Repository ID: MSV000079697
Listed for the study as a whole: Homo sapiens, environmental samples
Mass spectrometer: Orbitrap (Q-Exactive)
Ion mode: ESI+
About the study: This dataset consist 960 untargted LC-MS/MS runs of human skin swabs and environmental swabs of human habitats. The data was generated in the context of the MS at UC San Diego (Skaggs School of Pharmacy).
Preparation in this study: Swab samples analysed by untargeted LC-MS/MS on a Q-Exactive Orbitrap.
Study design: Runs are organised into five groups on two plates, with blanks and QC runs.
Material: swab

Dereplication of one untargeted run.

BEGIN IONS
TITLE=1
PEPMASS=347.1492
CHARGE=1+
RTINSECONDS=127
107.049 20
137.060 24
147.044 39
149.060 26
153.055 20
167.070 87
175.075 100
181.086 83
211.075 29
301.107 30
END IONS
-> Ion formula C19H23O6+; adduct and structure open. Confidence 1.00.
Peaks:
- 107.049 C7H7O+
- 137.060 C8H9O2+
- 147.044 C9H7O2+
- 149.060 C9H9O2+
- 153.055 C8H9O3+
- 167.070 C9H11O3+
- 175.075 C11H11O2+
- 181.086 C10H13O3+
- 211.075 C14H11O2+
- 301.107 C17H17O5+

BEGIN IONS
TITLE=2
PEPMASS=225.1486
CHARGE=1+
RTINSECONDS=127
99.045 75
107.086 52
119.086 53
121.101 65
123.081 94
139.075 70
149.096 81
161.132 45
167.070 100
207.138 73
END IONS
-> Ion formula C13H21O3+; adduct and structure open. Confidence 1.00.
Peaks:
- 99.045 C5H7O2+
- 107.086 C8H11+
- 119.086 C9H11+
- 121.101 C9H13+
- 123.081 C8H11O+
- 139.075 C8H11O2+
- 149.096 C10H13O+
- 161.132 C12H17+
- 167.070 C9H11O3+
- 207.138 C13H19O2+

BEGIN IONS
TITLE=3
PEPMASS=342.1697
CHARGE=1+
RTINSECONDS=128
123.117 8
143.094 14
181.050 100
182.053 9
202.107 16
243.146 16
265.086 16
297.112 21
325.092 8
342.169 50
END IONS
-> Ion formula C20H24NO4+; adduct and structure open. Confidence 0.96.
Peaks:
- 123.117 C9H15+
- 181.050 C9H9O4+
- 202.107 C9H16NO4+
- 265.086 C17H13O3+
- 297.112 C18H17O4+
- 342.169 precursor

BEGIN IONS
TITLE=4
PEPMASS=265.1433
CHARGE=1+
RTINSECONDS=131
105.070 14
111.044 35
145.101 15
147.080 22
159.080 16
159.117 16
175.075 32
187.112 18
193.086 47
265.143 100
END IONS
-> Ion formula C15H21O4+; adduct and structure open. Confidence 1.00.
Peaks:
- 105.070 C8H9+
- 111.044 C6H7O2+
- 145.101 C11H13+
- 147.080 C10H11O+
- 159.080 C11H11O+
- 159.117 C12H15+
- 175.075 C11H11O2+
- 187.112 C13H15O+
- 193.086 C11H13O3+
- 265.143 precursor

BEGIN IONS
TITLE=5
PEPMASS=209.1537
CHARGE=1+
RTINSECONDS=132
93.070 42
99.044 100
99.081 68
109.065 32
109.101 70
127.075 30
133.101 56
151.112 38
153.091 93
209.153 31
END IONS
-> Ion formula C13H21O2+; adduct and structure open. Confidence 1.00.
Peaks:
- 93.070 C7H9+
- 99.044 C5H7O2+
- 99.081 C6H11O+
- 109.065 C7H9O+
- 109.101 C8H13+
- 127.075 C7H11O2+
- 151.112 C10H15O+
- 153.091 C9H13O2+
- 209.153 precursor

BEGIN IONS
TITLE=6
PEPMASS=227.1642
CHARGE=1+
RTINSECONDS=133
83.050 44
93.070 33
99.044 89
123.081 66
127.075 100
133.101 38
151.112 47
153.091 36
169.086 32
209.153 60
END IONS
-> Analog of 7-methylidene-10-oxo-4-propan-2-ylundec-5-enoic acid (C=C(C=CC(CCC(=O)O)C(C)C)CCC(C)=O); mass difference -26.0157, -C2H2. That gives C13H22O3 ([M+H]+). Treat the relationship as a lead only.
Peaks:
- 83.050 C5H7O+
- 93.070 C7H9+
- 99.044 C5H7O2+
- 123.081 C8H11O+
- 127.075 C7H11O2+
- 151.112 C10H15O+
- 153.091 C9H13O2+
- 209.153 C13H21O2+

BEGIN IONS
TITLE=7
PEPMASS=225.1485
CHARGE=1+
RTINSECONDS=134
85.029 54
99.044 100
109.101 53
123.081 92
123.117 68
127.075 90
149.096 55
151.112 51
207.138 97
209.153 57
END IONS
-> Ion formula C13H21O3+; adduct and structure open. Confidence 1.00.
Peaks:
- 85.029 C4H5O2+
- 99.044 C5H7O2+
- 109.101 C8H13+
- 123.081 C8H11O+
- 123.117 C9H15+
- 127.075 C7H11O2+
- 149.096 C10H13O+
- 151.112 C10H15O+
- 207.138 C13H19O2+

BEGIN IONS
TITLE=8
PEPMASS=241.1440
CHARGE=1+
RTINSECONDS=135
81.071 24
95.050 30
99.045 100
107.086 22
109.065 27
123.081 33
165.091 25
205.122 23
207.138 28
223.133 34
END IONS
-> Ion C13H21O4+, likely [M+H]+ of C13H20O4; structure open. Confidence 0.82.
Peaks:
- 81.071 C6H9+
- 95.050 C6H7O+
- 99.045 C5H7O2+
- 107.086 C8H11+
- 109.065 C7H9O+
- 123.081 C8H11O+
- 165.091 C10H13O2+
- 205.122 C13H17O2+
- 223.133 C13H19O3+

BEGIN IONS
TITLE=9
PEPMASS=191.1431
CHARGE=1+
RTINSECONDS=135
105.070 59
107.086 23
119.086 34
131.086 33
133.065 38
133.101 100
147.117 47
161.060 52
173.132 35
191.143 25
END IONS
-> Ion formula C13H19O+; adduct and structure open. Confidence 1.00.
Peaks:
- 105.070 C8H9+
- 107.086 C8H11+
- 119.086 C9H11+
- 131.086 C10H11+
- 133.065 C9H9O+
- 147.117 C11H15+
- 173.132 C13H17+
- 191.143 precursor
Structure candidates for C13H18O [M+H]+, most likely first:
- 4-[(E)-but-2-enylidene]-3,5,5-trimethylcyclohex-2-en-1-one, CC=CC=C1C(C)=CC(=O)CC1(C)C 0.12
- 4-(6,6-dimethyl-2-bicyclo[3.1.1]hept-2-enyl)but-3-en-2-one, CC(=O)C=CC1=CCC2CC1C2(C)C 0.08
- none of these 0.80

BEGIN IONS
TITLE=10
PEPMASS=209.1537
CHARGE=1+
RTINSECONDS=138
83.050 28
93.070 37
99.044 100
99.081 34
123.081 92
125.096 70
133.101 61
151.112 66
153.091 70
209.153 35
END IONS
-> Ion formula C13H21O2+; adduct and structure open. Confidence 1.00.
Peaks:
- 83.050 C5H7O+
- 93.070 C7H9+
- 99.044 C5H7O2+
- 99.081 C6H11O+
- 123.081 C8H11O+
- 125.096 C8H13O+
- 151.112 C10H15O+
- 153.091 C9H13O2+
- 209.153 precursor

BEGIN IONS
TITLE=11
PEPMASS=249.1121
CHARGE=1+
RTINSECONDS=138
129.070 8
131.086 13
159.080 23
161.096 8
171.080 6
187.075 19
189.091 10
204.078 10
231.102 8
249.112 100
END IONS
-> Ion formula C14H17O4+; adduct and structure open. May be an in-source fragment. Confidence 1.00.
Peaks:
- 129.070 C10H9+
- 131.086 C10H11+
- 159.080 C11H11O+
- 161.096 C11H13O+
- 171.080 C12H11O+
- 187.075 C12H11O2+
- 189.091 C12H13O2+
- 204.078 C12H12O3+•
- 231.102 C14H15O3+
- 249.112 precursor

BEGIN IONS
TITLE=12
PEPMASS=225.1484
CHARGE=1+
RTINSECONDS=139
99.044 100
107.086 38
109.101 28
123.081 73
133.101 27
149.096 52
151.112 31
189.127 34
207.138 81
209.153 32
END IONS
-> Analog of 7-methylidene-10-oxo-4-propan-2-ylundec-5-enoic acid (C=C(C=CC(CCC(=O)O)C(C)C)CCC(C)=O); mass difference -28.0313, -C2H4. That gives C13H20O3 ([M+H]+). The scaffold is a hypothesis.
Peaks:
- 99.044 C5H7O2+
- 107.086 C8H11+
- 109.101 C8H13+
- 123.081 C8H11O+
- 149.096 C10H13O+
- 189.127 C13H17O+
- 207.138 C13H19O2+

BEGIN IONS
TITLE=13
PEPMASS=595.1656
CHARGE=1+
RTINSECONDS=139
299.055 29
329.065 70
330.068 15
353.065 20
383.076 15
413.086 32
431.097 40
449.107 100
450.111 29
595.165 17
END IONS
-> Ion formula C27H31O15+; adduct and structure open. Class: Flavonoids. Confidence 1.00.
Peaks:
- 299.055 C16H11O6+
- 329.065 C17H13O7+
- 353.065 C19H13O7+
- 383.076 C20H15O8+
- 413.086 C21H17O9+
- 431.097 C21H19O10+
- 449.107 C21H21O11+
- 595.165 precursor

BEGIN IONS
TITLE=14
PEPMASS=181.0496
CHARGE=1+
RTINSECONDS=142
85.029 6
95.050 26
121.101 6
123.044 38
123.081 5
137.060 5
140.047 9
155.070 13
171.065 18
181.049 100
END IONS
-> Ion formula C9H9O4+; adduct and structure open. May be an in-source fragment. Confidence 1.00.
Peaks:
- 85.029 C4H5O2+
- 95.050 C6H7O+
- 123.044 C7H7O2+
- 137.060 C8H9O2+
- 140.047 C7H8O3+•
- 181.049 precursor

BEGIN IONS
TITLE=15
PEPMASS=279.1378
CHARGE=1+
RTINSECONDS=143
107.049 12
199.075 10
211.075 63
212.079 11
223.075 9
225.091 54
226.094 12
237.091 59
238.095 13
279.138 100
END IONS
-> Ion formula C19H19O2+; adduct and structure open. Confidence 0.96.
Peaks:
- 107.049 C7H7O+
- 199.075 C13H11O2+
- 211.075 C14H11O2+
- 223.075 C15H11O2+
- 225.091 C15H13O2+
- 237.091 C16H13O2+
- 279.138 precursor

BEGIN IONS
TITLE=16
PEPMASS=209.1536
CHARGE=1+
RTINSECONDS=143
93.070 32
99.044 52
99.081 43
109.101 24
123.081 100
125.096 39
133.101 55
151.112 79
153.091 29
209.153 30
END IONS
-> Ion formula C13H21O2+; adduct and structure open. Confidence 1.00.
Peaks:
- 93.070 C7H9+
- 99.044 C5H7O2+
- 99.081 C6H11O+
- 109.101 C8H13+
- 123.081 C8H11O+
- 125.096 C8H13O+
- 151.112 C10H15O+
- 153.091 C9H13O2+
- 209.153 precursor

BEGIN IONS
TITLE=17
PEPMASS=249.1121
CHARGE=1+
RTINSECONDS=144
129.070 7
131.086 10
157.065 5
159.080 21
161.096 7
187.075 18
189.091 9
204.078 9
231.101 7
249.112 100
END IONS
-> Ion formula C14H17O4+; adduct and structure open. May be an in-source fragment. Confidence 1.00.
Peaks:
- 129.070 C10H9+
- 131.086 C10H11+
- 157.065 C11H9O+
- 159.080 C11H11O+
- 161.096 C11H13O+
- 187.075 C12H11O2+
- 189.091 C12H13O2+
- 204.078 C12H12O3+•
- 231.101 C14H15O3+
- 249.112 precursor

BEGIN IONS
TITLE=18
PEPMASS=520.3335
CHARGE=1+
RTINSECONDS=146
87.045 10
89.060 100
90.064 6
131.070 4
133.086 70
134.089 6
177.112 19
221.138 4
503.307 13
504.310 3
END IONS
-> Putatively undecaethylene glycol (C22H46O12, [M+NH4]+): OCCOCCOCCOCCOCCOCCOCCOCCOCCOCCOCCO. (Organic oxygen compounds > Organooxygen compounds).
Peaks:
- 87.045 C4H7O2+
- 89.060 C4H9O2+
- 131.070 C6H11O3+
- 177.112 C8H17O4+
- 221.138 C10H21O5+
- 503.307 C22H47O12+

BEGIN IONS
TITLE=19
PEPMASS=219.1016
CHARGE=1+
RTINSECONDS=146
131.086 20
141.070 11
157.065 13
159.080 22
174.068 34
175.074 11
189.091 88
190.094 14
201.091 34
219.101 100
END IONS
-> Ion formula C13H15O3+; adduct and structure open. Confidence 1.00.
Peaks:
- 131.086 C10H11+
- 141.070 C11H9+
- 157.065 C11H9O+
- 159.080 C11H11O+
- 174.068 C11H10O2+•
- 189.091 C12H13O2+
- 201.091 C13H13O2+
- 219.101 precursor

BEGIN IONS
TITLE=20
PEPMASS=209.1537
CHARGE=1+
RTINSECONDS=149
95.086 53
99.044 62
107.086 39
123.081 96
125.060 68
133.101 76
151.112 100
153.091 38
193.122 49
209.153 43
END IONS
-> Ion formula C13H21O2+; adduct and structure open. Confidence 1.00.
Peaks:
- 95.086 C7H11+
- 99.044 C5H7O2+
- 107.086 C8H11+
- 123.081 C8H11O+
- 125.060 C7H9O2+
- 151.112 C10H15O+
- 153.091 C9H13O2+
- 193.122 C12H17O2+
- 209.153 precursor

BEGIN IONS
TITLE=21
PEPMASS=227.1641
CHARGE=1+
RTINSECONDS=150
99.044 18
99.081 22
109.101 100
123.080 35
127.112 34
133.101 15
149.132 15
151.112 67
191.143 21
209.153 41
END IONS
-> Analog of 7-methylidene-10-oxo-4-propan-2-ylundec-5-enoic acid (C=C(C=CC(CCC(=O)O)C(C)C)CCC(C)=O); mass difference -26.0157, -C2H2. Ion C13H23O3+, neutral C13H22O3. Treat the relationship as a lead only.
Peaks:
- 99.044 C5H7O2+
- 109.101 C8H13+
- 123.080 C8H11O+
- 127.112 C8H15O+
- 149.132 C11H17+
- 151.112 C10H15O+
- 191.143 C13H19O+
- 209.153 C13H21O2+

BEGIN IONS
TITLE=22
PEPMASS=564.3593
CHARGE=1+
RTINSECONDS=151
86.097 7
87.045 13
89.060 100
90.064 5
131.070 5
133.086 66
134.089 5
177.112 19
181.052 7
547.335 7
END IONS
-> Ion formula C24H54NO13+; adduct and structure open. Class: Organooxygen compounds. Confidence 1.00.
Peaks:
- 87.045 C4H7O2+
- 89.060 C4H9O2+
- 131.070 C6H11O3+
- 177.112 C8H17O4+
- 547.335 C24H51O13+

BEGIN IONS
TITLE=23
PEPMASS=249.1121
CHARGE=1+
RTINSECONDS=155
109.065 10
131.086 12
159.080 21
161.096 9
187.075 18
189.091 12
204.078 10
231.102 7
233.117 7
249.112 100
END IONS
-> Ion formula C14H17O4+; adduct and structure open. Confidence 1.00.
Peaks:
- 109.065 C7H9O+
- 131.086 C10H11+
- 159.080 C11H11O+
- 161.096 C11H13O+
- 187.075 C12H11O2+
- 189.091 C12H13O2+
- 204.078 C12H12O3+•
- 231.102 C14H15O3+
- 249.112 precursor

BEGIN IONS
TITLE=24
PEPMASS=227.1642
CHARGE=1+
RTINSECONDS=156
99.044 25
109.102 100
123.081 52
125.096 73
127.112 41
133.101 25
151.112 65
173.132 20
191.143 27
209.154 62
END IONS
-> Ion formula C13H23O3+; adduct and structure open. Confidence 1.00.
Peaks:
- 99.044 C5H7O2+
- 109.102 C8H13+
- 123.081 C8H11O+
- 125.096 C8H13O+
- 127.112 C8H15O+
- 151.112 C10H15O+
- 173.132 C13H17+
- 191.143 C13H19O+
- 209.154 C13H21O2+

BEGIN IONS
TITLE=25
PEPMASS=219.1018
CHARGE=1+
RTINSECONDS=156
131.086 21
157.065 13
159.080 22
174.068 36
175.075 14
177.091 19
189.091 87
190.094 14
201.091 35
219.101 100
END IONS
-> Ion formula C13H15O3+; adduct and structure open. Confidence 1.00.
Peaks:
- 131.086 C10H11+
- 157.065 C11H9O+
- 159.080 C11H11O+
- 174.068 C11H10O2+•
- 175.075 C11H11O2+
- 177.091 C11H13O2+
- 189.091 C12H13O2+
- 201.091 C13H13O2+
- 219.101 precursor

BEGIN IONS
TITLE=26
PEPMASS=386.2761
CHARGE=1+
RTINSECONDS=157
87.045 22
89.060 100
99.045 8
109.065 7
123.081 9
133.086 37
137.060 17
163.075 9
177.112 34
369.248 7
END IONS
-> Ion C17H40NO8+, likely [M+NH4]+ of C17H36O8; structure open. Class: Organooxygen compounds. Confidence 0.91.
Peaks:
- 87.045 C4H7O2+
- 89.060 C4H9O2+
- 99.045 C5H7O2+
- 109.065 C7H9O+
- 123.081 C8H11O+
- 137.060 C8H9O2+
- 163.075 C10H11O2+
- 177.112 C8H17O4+
- 369.248 C17H37O8+
Structure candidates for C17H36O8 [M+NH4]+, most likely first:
- CC(O)COC(C)COC(C)COCCOCCOCCOCCO (in silico) 0.07
- CC(CO)OCC(C)OCC(C)OCCOCCOCCOCCO (in silico) 0.06
- none of these 0.87

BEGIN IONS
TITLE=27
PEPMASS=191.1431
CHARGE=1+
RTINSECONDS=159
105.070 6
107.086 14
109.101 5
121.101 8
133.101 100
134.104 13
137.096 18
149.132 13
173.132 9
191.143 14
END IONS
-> Ion formula C13H19O+; adduct and structure open. Confidence 1.00.
Peaks:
- 105.070 C8H9+
- 107.086 C8H11+
- 109.101 C8H13+
- 121.101 C9H13+
- 137.096 C9H13O+
- 149.132 C11H17+
- 173.132 C13H17+
- 191.143 precursor

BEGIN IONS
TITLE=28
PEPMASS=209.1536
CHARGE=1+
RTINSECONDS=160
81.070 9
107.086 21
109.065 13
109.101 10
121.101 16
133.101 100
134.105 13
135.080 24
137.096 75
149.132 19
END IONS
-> Ion formula C13H21O2+; adduct and structure open. Confidence 1.00.
Peaks:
- 81.070 C6H9+
- 107.086 C8H11+
- 109.065 C7H9O+
- 109.101 C8H13+
- 121.101 C9H13+
- 135.080 C9H11O+
- 137.096 C9H13O+
- 149.132 C11H17+

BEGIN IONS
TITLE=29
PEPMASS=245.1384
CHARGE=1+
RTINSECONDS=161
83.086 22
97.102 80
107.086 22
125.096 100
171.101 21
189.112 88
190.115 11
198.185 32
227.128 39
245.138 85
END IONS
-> Ion formula C12H21O5+; adduct and structure open. Confidence 0.99.
Peaks:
- 83.086 C6H11+
- 97.102 C7H13+
- 107.086 C8H11+
- 125.096 C8H13O+
- 171.101 C9H15O3+
- 189.112 C9H17O4+
- 227.128 C12H19O4+
- 245.138 precursor

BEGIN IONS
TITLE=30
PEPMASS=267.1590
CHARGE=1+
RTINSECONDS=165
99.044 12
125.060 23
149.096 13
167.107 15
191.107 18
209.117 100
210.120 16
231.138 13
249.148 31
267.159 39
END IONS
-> Ion formula C15H23O4+; adduct and structure open. Confidence 1.00.
Peaks:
- 99.044 C5H7O2+
- 125.060 C7H9O2+
- 149.096 C10H13O+
- 167.107 C10H15O2+
- 191.107 C12H15O2+
- 209.117 C12H17O3+
- 231.138 C15H19O2+
- 249.148 C15H21O3+
- 267.159 precursor

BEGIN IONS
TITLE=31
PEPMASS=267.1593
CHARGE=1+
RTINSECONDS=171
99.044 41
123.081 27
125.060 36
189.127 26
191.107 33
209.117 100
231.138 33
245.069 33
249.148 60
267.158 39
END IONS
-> Ion formula C15H23O4+; adduct and structure open. Confidence 1.00.
Peaks:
- 99.044 C5H7O2+
- 123.081 C8H11O+
- 125.060 C7H9O2+
- 189.127 C13H17O+
- 191.107 C12H15O2+
- 209.117 C12H17O3+
- 231.138 C15H19O2+
- 249.148 C15H21O3+
- 267.158 precursor

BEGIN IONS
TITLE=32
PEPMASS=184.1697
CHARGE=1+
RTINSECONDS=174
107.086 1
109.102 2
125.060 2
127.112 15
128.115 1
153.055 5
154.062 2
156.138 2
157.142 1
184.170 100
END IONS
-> Ion formula C11H22NO+; adduct and structure open. May be an in-source fragment. Confidence 1.00.
Peaks:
- 107.086 C8H11+
- 109.102 C8H13+
- 127.112 C8H15O+
- 156.138 C9H18NO+
- 184.170 precursor

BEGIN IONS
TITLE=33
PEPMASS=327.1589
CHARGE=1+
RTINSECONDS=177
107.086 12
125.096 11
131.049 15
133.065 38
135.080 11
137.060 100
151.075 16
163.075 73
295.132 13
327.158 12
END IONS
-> Ion formula C20H23O4+; adduct and structure open. Confidence 1.00.
Peaks:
- 107.086 C8H11+
- 125.096 C8H13O+
- 131.049 C9H7O+
- 133.065 C9H9O+
- 135.080 C9H11O+
- 137.060 C8H9O2+
- 151.075 C9H11O2+
- 163.075 C10H11O2+
- 295.132 C19H19O3+
- 327.158 precursor

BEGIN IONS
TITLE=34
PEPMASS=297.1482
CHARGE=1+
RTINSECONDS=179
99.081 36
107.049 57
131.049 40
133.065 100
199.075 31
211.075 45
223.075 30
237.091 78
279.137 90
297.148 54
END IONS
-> Ion formula C19H21O3+; adduct and structure open. Confidence 0.98.
Peaks:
- 99.081 C6H11O+
- 107.049 C7H7O+
- 131.049 C9H7O+
- 133.065 C9H9O+
- 199.075 C13H11O2+
- 211.075 C14H11O2+
- 223.075 C15H11O2+
- 237.091 C16H13O2+
- 279.137 C19H19O2+
- 297.148 precursor

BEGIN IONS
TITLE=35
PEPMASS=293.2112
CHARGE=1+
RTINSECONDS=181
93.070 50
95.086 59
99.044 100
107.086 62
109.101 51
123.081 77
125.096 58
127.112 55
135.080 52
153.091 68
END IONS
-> Ion formula C18H29O3+; adduct and structure open. Confidence 0.99.
Peaks:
- 93.070 C7H9+
- 95.086 C7H11+
- 99.044 C5H7O2+
- 107.086 C8H11+
- 109.101 C8H13+
- 123.081 C8H11O+
- 125.096 C8H13O+
- 127.112 C8H15O+
- 135.080 C9H11O+
- 153.091 C9H13O2+

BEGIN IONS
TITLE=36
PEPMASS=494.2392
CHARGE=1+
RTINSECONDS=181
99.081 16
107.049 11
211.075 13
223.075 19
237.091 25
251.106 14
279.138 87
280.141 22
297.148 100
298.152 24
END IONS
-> Ion C25H36NO9+, likely [M+NH4]+ of C25H32O9; structure open. Confidence 1.00.
Peaks:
- 99.081 C6H11O+
- 107.049 C7H7O+
- 211.075 C14H11O2+
- 223.075 C15H11O2+
- 237.091 C16H13O2+
- 251.106 C17H15O2+
- 297.148 C19H21O3+

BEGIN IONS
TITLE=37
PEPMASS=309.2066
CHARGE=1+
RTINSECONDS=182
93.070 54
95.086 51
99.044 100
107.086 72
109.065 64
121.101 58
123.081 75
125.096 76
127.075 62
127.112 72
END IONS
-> Ion formula C18H29O4+; adduct and structure open. Confidence 1.00.
Peaks:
- 93.070 C7H9+
- 95.086 C7H11+
- 99.044 C5H7O2+
- 107.086 C8H11+
- 109.065 C7H9O+
- 121.101 C9H13+
- 123.081 C8H11O+
- 125.096 C8H13O+
- 127.075 C7H11O2+
- 127.112 C8H15O+

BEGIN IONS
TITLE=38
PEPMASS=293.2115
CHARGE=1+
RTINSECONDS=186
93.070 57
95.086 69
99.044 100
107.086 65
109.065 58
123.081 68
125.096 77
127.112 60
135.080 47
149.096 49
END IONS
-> Ion formula C18H29O3+; adduct and structure open. Confidence 1.00.
Peaks:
- 93.070 C7H9+
- 95.086 C7H11+
- 99.044 C5H7O2+
- 107.086 C8H11+
- 109.065 C7H9O+
- 123.081 C8H11O+
- 125.096 C8H13O+
- 127.112 C8H15O+
- 135.080 C9H11O+
- 149.096 C10H13O+
